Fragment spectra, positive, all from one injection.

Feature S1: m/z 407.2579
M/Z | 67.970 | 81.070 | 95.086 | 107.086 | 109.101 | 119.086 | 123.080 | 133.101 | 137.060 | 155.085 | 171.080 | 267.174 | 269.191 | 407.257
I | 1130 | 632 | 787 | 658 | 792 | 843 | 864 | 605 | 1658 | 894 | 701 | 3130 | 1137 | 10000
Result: Tentative composition C27H35O3+. (p = 0.83). It comes off at 16.8 min.
Annotated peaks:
- 81.070: C6H9+
- 95.086: C7H11+
- 107.086: C8H11+
- 109.101: C8H13+
- 119.086: C9H11+
- 123.080: C8H11O+
- 133.101: C10H13+
- 137.060: C8H9O2+
- 155.085: C12H11+
- 171.080: C12H11O+
- 267.174: C19H23O+
- 269.191: C19H25O+
- 407.257: precursor

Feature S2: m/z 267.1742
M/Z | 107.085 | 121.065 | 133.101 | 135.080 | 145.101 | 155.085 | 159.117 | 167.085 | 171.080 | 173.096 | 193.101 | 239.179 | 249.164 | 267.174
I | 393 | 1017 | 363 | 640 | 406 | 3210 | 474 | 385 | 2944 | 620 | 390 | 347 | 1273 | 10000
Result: The ion is C19H23O+. Likely class: Steroids and steroid derivatives. (p = 1.00) Possibly an in-source product of S1. It comes off at 16.8 min.
Annotated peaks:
- 107.085: C8H11+
- 121.065: C8H9O+
- 133.101: C10H13+
- 135.080: C9H11O+
- 145.101: C11H13+
- 155.085: C12H11+
- 159.117: C12H15+
- 167.085: C13H11+
- 171.080: C12H11O+
- 173.096: C12H13O+
- 193.101: C15H13+
- 239.179: C18H23+
- 249.164: C19H21+
- 267.174: precursor

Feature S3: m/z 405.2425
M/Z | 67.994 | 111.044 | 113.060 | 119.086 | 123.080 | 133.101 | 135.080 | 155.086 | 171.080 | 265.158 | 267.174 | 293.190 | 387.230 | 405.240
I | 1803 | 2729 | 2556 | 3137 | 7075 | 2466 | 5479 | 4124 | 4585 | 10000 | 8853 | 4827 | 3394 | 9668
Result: Tentative composition C27H33O3+. (p = 0.63). It comes off at 16.8 min.
Annotated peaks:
- 111.044: C6H7O2+
- 113.060: C6H9O2+
- 119.086: C9H11+
- 123.080: C8H11O+
- 133.101: C10H13+
- 135.080: C9H11O+
- 155.086: C12H11+
- 171.080: C12H11O+
- 265.158: C19H21O+
- 267.174: C19H23O+
- 293.190: C21H25O+
- 405.240: precursor

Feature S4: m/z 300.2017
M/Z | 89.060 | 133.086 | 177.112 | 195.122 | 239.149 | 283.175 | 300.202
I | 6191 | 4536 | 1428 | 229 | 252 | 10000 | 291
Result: C12H26O7, seen as [M+NH4]+; assigned to Hexaethylene glycol, OCCOCCOCCOCCOCCOCCO. Likely class: Organooxygen compounds. (p = 0.94). It comes off at 16.9 min.
Annotated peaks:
- 89.060: C4H9O2+ from *CCOCCO
- 133.086: C6H13O3+ from *CCOCCOCCO
- 283.175: C12H27O7+
- 300.202: precursor
Chance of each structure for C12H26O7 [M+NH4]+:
- Hexaethylene glycol, OCCOCCOCCOCCOCCOCCO (0.94)
- none of these (0.06)

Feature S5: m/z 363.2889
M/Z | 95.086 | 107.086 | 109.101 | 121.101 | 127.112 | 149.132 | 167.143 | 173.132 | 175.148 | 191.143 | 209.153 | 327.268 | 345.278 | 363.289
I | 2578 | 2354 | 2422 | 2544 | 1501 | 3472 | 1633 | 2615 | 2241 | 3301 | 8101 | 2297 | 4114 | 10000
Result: Tentative composition C23H39O3+. (p = 0.87). It comes off at 17.0 min.
Annotated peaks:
- 95.086: C7H11+
- 107.086: C8H11+
- 109.101: C8H13+
- 127.112: C8H15O+
- 149.132: C11H17+
- 167.143: C11H19O+
- 173.132: C13H17+
- 175.148: C13H19+
- 191.143: C13H19O+
- 209.153: C13H21O2+
- 327.268: C23H35O+
- 345.278: C23H37O2+
- 363.289: precursor

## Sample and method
Organism or sample type: Solanum capsicoides
Instrument: Q Exactive Plus
Study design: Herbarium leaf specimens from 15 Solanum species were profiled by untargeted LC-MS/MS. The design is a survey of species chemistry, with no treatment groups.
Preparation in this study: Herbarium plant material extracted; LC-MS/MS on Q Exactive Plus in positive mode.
Method: positive mode, Q Exactive Plus
Material: herbarium plant specimen
Dataset: RFA Herbarium Solanum samples 2018
